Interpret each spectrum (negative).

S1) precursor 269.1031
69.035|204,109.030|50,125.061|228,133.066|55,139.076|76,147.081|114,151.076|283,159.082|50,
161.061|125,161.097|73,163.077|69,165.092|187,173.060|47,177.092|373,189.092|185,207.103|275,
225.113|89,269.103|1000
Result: C13H17O6-; most likely C13H18O6 as [M-H]-. No structure assigned. Collision energy 27.5.
Peak assignments: 269.103: C13H17O6- precursor | 225.113: C12H17O4- loss of CO2 | 207.103: C12H15O3- loss of CH2O3 | 189.092: C12H13O2- loss of CH4O4 | 177.092: C11H13O2- loss of C2H4O4 | 173.060: C11H9O2- loss of C2H8O4 | 165.092: C10H13O2- | 163.077: C10H11O2- | 161.097: C11H13O- | 161.061: C10H9O2- | 159.082: C11H11O- | 151.076: C9H11O2- | 147.081: C10H11O- | 139.076: C8H11O2- | 133.066: C9H9O- | 125.061: C7H9O2- | 109.030: C6H5O2- | 69.035: C4H5O-

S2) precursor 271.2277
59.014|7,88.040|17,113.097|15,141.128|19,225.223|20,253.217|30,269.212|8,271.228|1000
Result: Composition C16H31O3-; not identified further. Likely class: Fatty Acyls. Collision energy 27.5.
Peak assignments: 271.228: C16H31O3- precursor | 253.217: C16H29O2- loss of H2O | 225.223: C15H29O- loss of CH2O2 | 141.128: C9H17O- | 113.097: C7H13O- | 59.014: C2H3O2-

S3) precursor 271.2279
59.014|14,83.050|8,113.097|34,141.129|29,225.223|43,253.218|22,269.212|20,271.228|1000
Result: Composition C16H31O3-; not identified further. Likely class: Fatty Acyls. Collision energy 27.5.
Peak assignments: 271.228: C16H31O3- precursor | 253.218: C16H29O2- loss of H2O | 225.223: C15H29O- loss of CH2O2 | 141.129: C9H17O- | 113.097: C7H13O- | 83.050: C5H7O- | 59.014: C2H3O2-

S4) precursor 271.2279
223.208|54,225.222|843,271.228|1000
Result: Composition C16H31O3-; not identified further. Likely class: Fatty Acyls. Collision energy 27.5.
Peak assignments: 271.228: C16H31O3- precursor | 225.222: C15H29O- loss of CH2O2

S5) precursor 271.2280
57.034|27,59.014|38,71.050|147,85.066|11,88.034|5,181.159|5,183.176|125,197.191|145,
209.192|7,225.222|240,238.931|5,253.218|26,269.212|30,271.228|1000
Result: Composition C16H31O3-; not identified further. Likely class: Fatty Acyls. Collision energy 27.5.
Peak assignments: 271.228: C16H31O3- precursor | 253.218: C16H29O2- loss of H2O | 225.222: C15H29O- loss of CH2O2 | 197.191: C13H25O- loss of C3H6O2 | 183.176: C12H23O- loss of C4H8O2 | 85.066: C5H9O- | 71.050: C4H7O- | 59.014: C2H3O2- | 57.034: C3H5O-

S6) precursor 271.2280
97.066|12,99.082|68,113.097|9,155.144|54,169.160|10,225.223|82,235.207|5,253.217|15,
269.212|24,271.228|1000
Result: Composition C16H31O3-; not identified further. Likely class: Fatty Acyls. Collision energy 27.5.
Peak assignments: 271.228: C16H31O3- precursor | 253.217: C16H29O2- loss of H2O | 235.207: C16H27O- loss of 2 H2O | 225.223: C15H29O- loss of CH2O2 | 169.160: C11H21O- | 155.144: C10H19O- | 113.097: C7H13O- | 99.082: C6H11O- | 97.066: C6H9O-

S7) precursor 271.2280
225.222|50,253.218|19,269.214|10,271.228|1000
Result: Composition C16H31O3-; not identified further. Likely class: Fatty Acyls. Collision energy 27.5.
Peak assignments: 271.228: C16H31O3- precursor | 253.218: C16H29O2- loss of H2O | 225.222: C15H29O- loss of CH2O2

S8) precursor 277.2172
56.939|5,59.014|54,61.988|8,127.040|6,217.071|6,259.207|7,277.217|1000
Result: Composition C18H29O2-; not identified further. Likely class: Fatty Acyls. Collision energy 27.5.
Peak assignments: 277.217: C18H29O2- precursor | 259.207: C18H27O- loss of H2O | 59.014: C2H3O2-

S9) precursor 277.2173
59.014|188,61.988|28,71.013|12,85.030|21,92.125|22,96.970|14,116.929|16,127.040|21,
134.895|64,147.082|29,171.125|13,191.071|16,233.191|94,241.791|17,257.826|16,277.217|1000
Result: Composition C18H29O2-; not identified further. Collision energy 27.5.
Peak assignments: 277.217: C18H29O2- precursor | 233.191: C16H25O- loss of C2H4O | 147.082: C10H11O- | 85.030: C4H5O2- | 71.013: C3H3O2- | 59.014: C2H3O2-

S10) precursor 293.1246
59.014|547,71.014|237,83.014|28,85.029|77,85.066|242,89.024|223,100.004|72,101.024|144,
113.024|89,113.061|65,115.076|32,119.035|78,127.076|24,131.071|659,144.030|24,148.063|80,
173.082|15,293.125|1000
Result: C12H21O8-; most likely C12H22O8 as [M-H]-. No structure assigned. Collision energy 27.5.
Peak assignments: 293.125: C12H21O8- precursor | 131.071: C6H11O3- | 119.035: C4H7O4- | 115.076: C6H11O2- | 113.061: C6H9O2- | 113.024: C5H5O3- | 101.024: C4H5O3- | 89.024: C3H5O3- | 85.066: C5H9O- | 85.029: C4H5O2- | 83.014: C4H3O2- | 71.014: C3H3O2- | 59.014: C2H3O2-

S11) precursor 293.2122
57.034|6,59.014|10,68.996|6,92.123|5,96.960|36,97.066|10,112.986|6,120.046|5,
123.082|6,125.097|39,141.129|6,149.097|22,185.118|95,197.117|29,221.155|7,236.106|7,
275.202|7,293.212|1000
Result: Composition C18H29O3-; not identified further. Likely class: Fatty Acyls. Collision energy 27.5.
Peak assignments: 293.212: C18H29O3- precursor | 275.202: C18H27O2- loss of H2O | 221.155: C14H21O2- loss of C4H8O | 197.117: C11H17O3- loss of C7H12 | 185.118: C10H17O3- | 149.097: C10H13O- | 141.129: C9H17O- | 125.097: C8H13O- | 123.082: C8H11O- | 97.066: C6H9O- | 59.014: C2H3O2- | 57.034: C3H5O-

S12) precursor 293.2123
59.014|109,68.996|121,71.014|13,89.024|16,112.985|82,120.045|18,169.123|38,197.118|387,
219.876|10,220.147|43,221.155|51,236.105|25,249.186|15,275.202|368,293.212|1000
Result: Composition C18H29O3-; not identified further. Likely class: Fatty Acyls. Collision energy 27.5.
Peak assignments: 293.212: C18H29O3- precursor | 275.202: C18H27O2- loss of H2O | 221.155: C14H21O2- loss of C4H8O | 220.147: C14H20O2-• | 197.118: C11H17O3- loss of C7H12 | 169.123: C10H17O2- | 89.024: C3H5O3- | 59.014: C2H3O2-

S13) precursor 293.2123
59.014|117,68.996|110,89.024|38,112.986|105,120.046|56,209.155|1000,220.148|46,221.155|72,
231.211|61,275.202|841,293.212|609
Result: Composition C18H29O3-; not identified further. Likely class: Fatty Acyls. Collision energy 27.5.
Peak assignments: 293.212: C18H29O3- precursor | 275.202: C18H27O2- loss of H2O | 231.211: C17H27- loss of CH2O3 | 221.155: C14H21O2- loss of C4H8O | 209.155: C13H21O2- loss of C5H8O | 59.014: C2H3O2-

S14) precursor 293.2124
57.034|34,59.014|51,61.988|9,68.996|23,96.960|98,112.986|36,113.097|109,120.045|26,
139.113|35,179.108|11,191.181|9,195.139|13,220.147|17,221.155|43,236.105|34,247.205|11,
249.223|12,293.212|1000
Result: Composition C18H29O3-; not identified further. Collision energy 27.5.
Peak assignments: 293.212: C18H29O3- precursor | 221.155: C14H21O2- loss of C4H8O | 220.147: C14H20O2-• | 195.139: C12H19O2- loss of C6H10O | 191.181: C14H23- | 179.108: C11H15O2- | 139.113: C9H15O- | 113.097: C7H13O- | 59.014: C2H3O2- | 57.034: C3H5O-

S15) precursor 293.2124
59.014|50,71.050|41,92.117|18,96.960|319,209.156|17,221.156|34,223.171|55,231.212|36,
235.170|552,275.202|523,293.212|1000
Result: Composition C18H29O3-; not identified further. Likely class: Fatty Acyls. Collision energy 27.5.
Peak assignments: 293.212: C18H29O3- precursor | 275.202: C18H27O2- loss of H2O | 235.170: C15H23O2- loss of C3H6O | 231.212: C17H27- loss of CH2O3 | 223.171: C14H23O2- loss of C4H6O | 71.050: C4H7O- | 59.014: C2H3O2-

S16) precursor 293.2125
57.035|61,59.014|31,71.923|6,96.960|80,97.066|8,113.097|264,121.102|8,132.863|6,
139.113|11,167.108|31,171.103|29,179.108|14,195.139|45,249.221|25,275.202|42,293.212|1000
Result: Composition C18H29O3-; not identified further. Likely class: Fatty Acyls. Collision energy 27.5.
Peak assignments: 293.212: C18H29O3- precursor | 275.202: C18H27O2- loss of H2O | 195.139: C12H19O2- loss of C6H10O | 179.108: C11H15O2- | 171.103: C9H15O3- | 167.108: C10H15O2- | 139.113: C9H15O- | 113.097: C7H13O- | 59.014: C2H3O2- | 57.035: C3H5O-

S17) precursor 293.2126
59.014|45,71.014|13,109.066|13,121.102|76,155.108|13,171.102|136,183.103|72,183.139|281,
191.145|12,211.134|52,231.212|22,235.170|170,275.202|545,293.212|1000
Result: Composition C18H29O3-; not identified further. Likely class: Fatty Acyls. Collision energy 27.5.
Peak assignments: 293.212: C18H29O3- precursor | 275.202: C18H27O2- loss of H2O | 235.170: C15H23O2- loss of C3H6O | 231.212: C17H27- loss of CH2O3 | 211.134: C12H19O3- loss of C6H10 | 183.139: C11H19O2- | 183.103: C10H15O3- | 171.102: C9H15O3- | 121.102: C9H13- | 59.014: C2H3O2-

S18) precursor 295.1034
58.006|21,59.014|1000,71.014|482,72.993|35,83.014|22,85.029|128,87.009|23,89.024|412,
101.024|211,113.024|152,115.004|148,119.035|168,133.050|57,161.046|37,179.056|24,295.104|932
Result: C11H19O9-; most likely C11H20O9 as [M-H]-. No structure assigned. Collision energy 27.5.
Peak assignments: 295.104: C11H19O9- precursor | 133.050: C5H9O4- | 119.035: C4H7O4- | 115.004: C4H3O4- | 113.024: C5H5O3- | 101.024: C4H5O3- | 89.024: C3H5O3- | 85.029: C4H5O2- | 71.014: C3H3O2- | 59.014: C2H3O2-

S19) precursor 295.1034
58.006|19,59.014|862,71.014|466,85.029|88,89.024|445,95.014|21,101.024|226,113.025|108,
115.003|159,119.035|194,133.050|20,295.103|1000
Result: Composition C11H19O9-; not identified further. Collision energy 27.5.
Peak assignments: 295.103: C11H19O9- precursor | 119.035: C4H7O4- | 115.003: C4H3O4- | 113.025: C5H5O3- | 101.024: C4H5O3- | 89.024: C3H5O3- | 85.029: C4H5O2- | 71.014: C3H3O2- | 59.014: C2H3O2-

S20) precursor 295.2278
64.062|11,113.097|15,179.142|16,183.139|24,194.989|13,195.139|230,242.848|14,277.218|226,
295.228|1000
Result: Composition C18H31O3-; not identified further. Likely class: Fatty Acyls. Collision energy 27.5.
Peak assignments: 295.228: C18H31O3- precursor | 277.218: C18H29O2- loss of H2O | 195.139: C12H19O2- | 183.139: C11H19O2- | 113.097: C7H13O-

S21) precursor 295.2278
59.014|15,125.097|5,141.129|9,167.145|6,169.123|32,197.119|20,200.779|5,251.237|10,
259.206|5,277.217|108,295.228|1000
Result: Composition C18H31O3-; not identified further. Likely class: Fatty Acyls. Collision energy 27.5.
Peak assignments: 295.228: C18H31O3- precursor | 277.217: C18H29O2- loss of H2O | 259.206: C18H27O- loss of 2 H2O | 251.237: C17H31O- loss of CO2 | 197.119: C11H17O3- loss of C7H14 | 169.123: C10H17O2- | 167.145: C11H19O- | 141.129: C9H17O- | 125.097: C8H13O- | 59.014: C2H3O2-

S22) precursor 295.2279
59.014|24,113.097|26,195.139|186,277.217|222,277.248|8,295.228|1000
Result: Composition C18H31O3-; not identified further. Likely class: Fatty Acyls. Collision energy 27.5.
Peak assignments: 295.228: C18H31O3- precursor | 277.217: C18H29O2- loss of H2O | 195.139: C12H19O2- | 113.097: C7H13O- | 59.014: C2H3O2-

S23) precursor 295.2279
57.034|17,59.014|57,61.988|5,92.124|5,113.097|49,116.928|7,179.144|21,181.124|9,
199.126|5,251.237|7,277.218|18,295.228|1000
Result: Composition C18H31O3-; not identified further. Collision energy 27.5.
Peak assignments: 295.228: C18H31O3- precursor | 277.218: C18H29O2- loss of H2O | 251.237: C17H31O- loss of CO2 | 179.144: C12H19O- | 113.097: C7H13O- | 59.014: C2H3O2- | 57.034: C3H5O-

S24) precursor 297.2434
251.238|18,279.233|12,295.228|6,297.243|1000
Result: Composition C18H33O3-; not identified further. Likely class: Fatty Acyls. Collision energy 27.5.
Peak assignments: 297.243: C18H33O3- precursor | 279.233: C18H31O2- loss of H2O | 251.238: C17H31O- loss of CH2O2

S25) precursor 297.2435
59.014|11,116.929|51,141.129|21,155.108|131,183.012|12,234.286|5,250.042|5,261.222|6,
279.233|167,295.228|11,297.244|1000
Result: Composition C18H33O3-; not identified further. Likely class: Fatty Acyls. Collision energy 27.5.
Peak assignments: 297.244: C18H33O3- precursor | 279.233: C18H31O2- loss of H2O | 155.108: C9H15O2- | 141.129: C9H17O- | 59.014: C2H3O2-

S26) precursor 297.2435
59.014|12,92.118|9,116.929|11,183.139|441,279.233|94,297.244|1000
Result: Composition C18H33O3-; not identified further. Likely class: Fatty Acyls. Collision energy 27.5.
Peak assignments: 297.244: C18H33O3- precursor | 279.233: C18H31O2- loss of H2O | 183.139: C11H19O2-

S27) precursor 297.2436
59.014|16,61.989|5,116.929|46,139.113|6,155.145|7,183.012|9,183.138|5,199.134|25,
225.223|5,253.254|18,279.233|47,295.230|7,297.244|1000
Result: Composition C18H33O3-; not identified further. Likely class: Fatty Acyls. Collision energy 27.5.
Peak assignments: 297.244: C18H33O3- precursor | 279.233: C18H31O2- loss of H2O | 253.254: C17H33O- loss of CO2 | 225.223: C15H29O- loss of C3H4O2 | 199.134: C11H19O3- loss of C7H14 | 183.138: C11H19O2- | 139.113: C9H15O- | 59.014: C2H3O2-

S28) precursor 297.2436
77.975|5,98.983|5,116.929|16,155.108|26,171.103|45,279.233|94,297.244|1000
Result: Composition C18H33O3-; not identified further. Likely class: Fatty Acyls. Collision energy 27.5.
Peak assignments: 297.244: C18H33O3- precursor | 279.233: C18H31O2- loss of H2O | 171.103: C9H15O3- | 155.108: C9H15O2-

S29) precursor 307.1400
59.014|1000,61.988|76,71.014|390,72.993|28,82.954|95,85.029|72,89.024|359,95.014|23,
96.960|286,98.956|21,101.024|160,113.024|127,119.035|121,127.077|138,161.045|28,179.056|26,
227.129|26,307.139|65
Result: C13H23O8-; most likely C13H24O8 as [M-H]-. No structure assigned. Likely class: Fatty Acyls. Collision energy 27.5.
Peak assignments: 307.139: C13H23O8- precursor | 127.077: C7H11O2- | 119.035: C4H7O4- | 113.024: C5H5O3- | 101.024: C4H5O3- | 89.024: C3H5O3- | 85.029: C4H5O2- | 71.014: C3H3O2- | 59.014: C2H3O2-

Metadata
Species named by the depositors: Triticum aestivum
MS platform: Q Exactive
Title: Reference metabolome of Triticum aestivum, several tissues, redundant spectra removed
